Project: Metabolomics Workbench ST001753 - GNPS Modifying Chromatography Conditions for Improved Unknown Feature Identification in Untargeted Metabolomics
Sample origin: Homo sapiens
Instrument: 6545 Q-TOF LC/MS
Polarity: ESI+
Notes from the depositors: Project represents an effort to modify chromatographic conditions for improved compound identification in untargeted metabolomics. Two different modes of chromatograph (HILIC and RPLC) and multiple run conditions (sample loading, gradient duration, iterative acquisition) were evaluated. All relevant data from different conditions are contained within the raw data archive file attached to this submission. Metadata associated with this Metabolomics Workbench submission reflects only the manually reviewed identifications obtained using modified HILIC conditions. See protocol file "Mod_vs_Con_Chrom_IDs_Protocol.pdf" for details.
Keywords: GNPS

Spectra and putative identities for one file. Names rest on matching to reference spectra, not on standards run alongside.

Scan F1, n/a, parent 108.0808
intense, > 30 %: 108.0806 [C7H10N+ precursor]
moderate, 5–30 %: 41.0390 [C3H5+ loss of C4H5N]	65.0388 [C5H5+ loss of C2H5N]	67.0538 [C5H7+ loss of C2H3N]	92.0500 [C6H6N+ loss of CH4]
faint, ≤ 5 %: 44.0500	53.0388	66.0452	67.0398	79.0525	80.0489 [C5H6N+ loss of C2H4]	81.0564	82.0646	93.0576 [C6H7N+•]
Assignment: [M+H]+ of 2,6-Dimethylpyridine (C7H9N); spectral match. Cc1cccc(C)n1. Compound class: Pyridines and derivatives.

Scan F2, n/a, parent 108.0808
intense, > 30 %: 108.0806 [C7H10N+ precursor]
moderate, 5–30 %: 41.0388 [C3H5+ loss of C4H5N]	65.0385 [C5H5+ loss of C2H5N]	67.0540 [C5H7+ loss of C2H3N]	80.0489 [C5H6N+ loss of C2H4]	92.0490 [C6H6N+ loss of CH4]	93.0573 [C6H7N+•]
faint, ≤ 5 %: 42.0338 [C2H4N+ loss of C5H6]	43.0190	51.0223	53.0383	66.9324	78.0421	81.0576
Assignment: [M+H]+ of C7H9N. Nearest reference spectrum 2,6-Dimethylpyridine, Cc1cccc(C)n1; the fit is partial, so an isomer is as likely. Class: Organoheterocyclic compounds / Pyridines and derivatives.

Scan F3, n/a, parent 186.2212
intense, > 30 %: 57.0698 [C4H9+ loss of C8H19N]	130.1583 [C8H20N+ loss of C4H8]	186.2203 [C12H28N+ precursor]
moderate, 5–30 %: 41.0392 [C3H5+ loss of C9H23N]	74.0959 [C4H12N+ loss of C8H16]
faint, ≤ 5 %: 55.0173	57.9198	72.0817	86.0948	99.0611	122.8796	127.9636	128.1436 [C8H18N+ loss of C4H10]
Assignment: Ion formula C12H28N+; adduct and structure open. Likely class: Organonitrogen compounds. Estimated probability 1.00.

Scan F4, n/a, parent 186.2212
intense, > 30 %: 57.0701 [C4H9+ loss of C8H19N]	130.1584 [C8H20N+ loss of C4H8]	186.2210 [C12H28N+ precursor]
moderate, 5–30 %: 41.0390 [C3H5+ loss of C9H23N]	74.0966 [C4H12N+ loss of C8H16]
faint, ≤ 5 %: 43.0375	43.0547	55.0531 [C4H7+ loss of C8H21N]	55.9349	86.0950	96.9356	128.1434 [C8H18N+ loss of C4H10]	131.1595	131.1745
Assignment: Ion formula C12H28N+; adduct and structure open. Likely class: Organonitrogen compounds. Estimated probability 1.00.

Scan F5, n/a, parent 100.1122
intense, > 30 %: 44.0496 [C2H6N+ loss of C4H8]	55.0544 [C4H7+ loss of C2H7N]	58.0287	72.0805 [C4H10N+ loss of C2H4]	100.1113 [C6H14N+ precursor]
moderate, 5–30 %: 41.0380 [C3H5+ loss of C3H9N]	69.0336	71.9283	72.9370	82.0648	83.0852 [C6H11+ loss of NH3]
faint, ≤ 5 %: 42.0343	56.0477	70.0647
Assignment: Likely formula C6H13N ([M+H]+, ion C6H14N+). Estimated probability 0.97.
Candidates for C6H13N [M+H]+, with the chance of each: CC1CCCCN1, p=0.13; Cyclohexylamine, NC1CCCCC1, p=0.06; 2,5-dimethylpyrrolidine, CC1CCC(C)N1, p=0.03; other, p=0.78

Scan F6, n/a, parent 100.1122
intense, > 30 %: 44.0496 [C2H6N+ loss of C4H8]	72.0803 [C4H10N+ loss of C2H4]	100.1116 [C6H14N+ precursor]
moderate, 5–30 %: 55.0540 [C4H7+ loss of C2H7N]	58.0287	71.9295
faint, ≤ 5 %: 41.0381	42.0330	55.9339	56.0148	69.0341	72.0439	83.0851	98.0584
Assignment: Likely formula C6H13N ([M+H]+, ion C6H14N+). Estimated probability 0.97.
Candidates for C6H13N [M+H]+, with the chance of each: CC1CCCCN1, p=0.13; Cyclohexylamine, NC1CCCCC1, p=0.06; 2,5-dimethylpyrrolidine, CC1CCC(C)N1, p=0.03; other, p=0.78

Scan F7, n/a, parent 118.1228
intense, > 30 %: 44.0498 [C2H6N+ loss of C4H10O]	45.0339 [C2H5O+ loss of C4H11N]	72.0808 [C4H10N+ loss of C2H6O]	100.1118 [C6H14N+ loss of H2O]
moderate, 5–30 %: 46.0650 [C2H8N+ loss of C4H8O]	58.0653 [C3H8N+ loss of C3H8O]	59.0732	74.0965 [C4H12N+ loss of C2H4O]	118.1223 [C6H16NO+ precursor]
faint, ≤ 5 %: 57.0576	68.9348	70.0642 [C4H8N+ loss of C2H8O]
Assignment: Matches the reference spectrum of N,N-Diethylethanolamine. Formula C6H15NO, ion [M+H]+, structure C(CO)N(CC)CC. Isomers are not excluded. (Organic nitrogen compounds > Organonitrogen compounds)

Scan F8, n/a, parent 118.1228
intense, > 30 %: 44.0500 [C2H6N+ loss of C4H10O]	45.0342 [C2H5O+ loss of C4H11N]	72.0810 [C4H10N+ loss of C2H6O]	100.1121 [C6H14N+ loss of H2O]
moderate, 5–30 %: 58.0654 [C3H8N+ loss of C3H8O]	74.0965 [C4H12N+ loss of C2H4O]	118.1227 [C6H16NO+ precursor]
faint, ≤ 5 %: 42.0338	46.0656 [C2H8N+ loss of C4H8O]	59.0729	70.0661	72.9370	76.9321	90.0904
Assignment: Putatively N,N-Diethylethanolamine (C6H15NO, [M+H]+): CCN(CC)CCO. Belongs to Organonitrogen compounds.

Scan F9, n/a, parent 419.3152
intense, > 30 %: 57.0699 [C4H9+]	71.0857 [C5H11+]	85.1005 [C6H13+]	149.0223 [C8H5O3+]
moderate, 5–30 %: 43.0540 [C3H7+]	237.0767	265.9907
faint, ≤ 5 %: 64.9792	151.1113	163.0602	207.0970	312.8042	341.1707	351.3575
Assignment: Neutral formula C26H42O4 ([M+H]+); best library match Bis(3,5,5-trimethylhexyl) phthalate, SMILES CC(CCOC(=O)c1ccccc1C(=O)OCCC(C)CC(C)(C)C)CC(C)(C)C. Ambiguous: Maxacalcitol (C=C1C(=CC=C2CCCC3(C)C2CCC3C(C)OCCC(C)(C)O)CC(O)CC1O) fits too.

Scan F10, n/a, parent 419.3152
intense, > 30 %: 43.0544 [C3H7+]	57.0703 [C4H9+]	71.0853 [C5H11+]	85.1016 [C6H13+]	149.0228 [C8H5O3+]
moderate, 5–30 %: 58.0703	64.9780	72.0883	163.0596	237.0747	246.9406	294.1667	354.8190
faint, ≤ 5 %: 277.2853
Assignment: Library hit: Bis(3,5,5-trimethylhexyl) phthalate; C26H42O4; [M+H]+; CC(CCOC(=O)c1ccccc1C(=O)OCCC(C)CC(C)(C)C)CC(C)(C)C. Ambiguous: Diisononyl phthalate (CC(C)CCCCCCOC(=O)c1ccccc1C(=O)OCCCCCCC(C)C) fits too.

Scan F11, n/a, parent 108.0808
intense, > 30 %: 108.0801 [C7H10N+ precursor]
moderate, 5–30 %: 41.0382 [C3H5+ loss of C4H5N]	42.0337 [C2H4N+ loss of C5H6]	65.0384 [C5H5+ loss of C2H5N]	67.0542 [C5H7+ loss of C2H3N]	92.0489 [C6H6N+ loss of CH4]	93.0565 [C6H7N+•]
faint, ≤ 5 %: 52.0309	63.0231	66.0454	79.0529	80.0484 [C5H6N+ loss of C2H4]	81.0593	81.0703
Assignment: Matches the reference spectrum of 2,6-Dimethylpyridine. Formula C7H9N, ion [M+H]+, structure Cc1cccc(C)n1. Class: Organoheterocyclic compounds / Pyridines and derivatives.

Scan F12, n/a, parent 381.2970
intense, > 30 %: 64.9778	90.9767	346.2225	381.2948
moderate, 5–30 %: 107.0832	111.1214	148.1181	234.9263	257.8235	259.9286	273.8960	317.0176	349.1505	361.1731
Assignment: Not annotated.
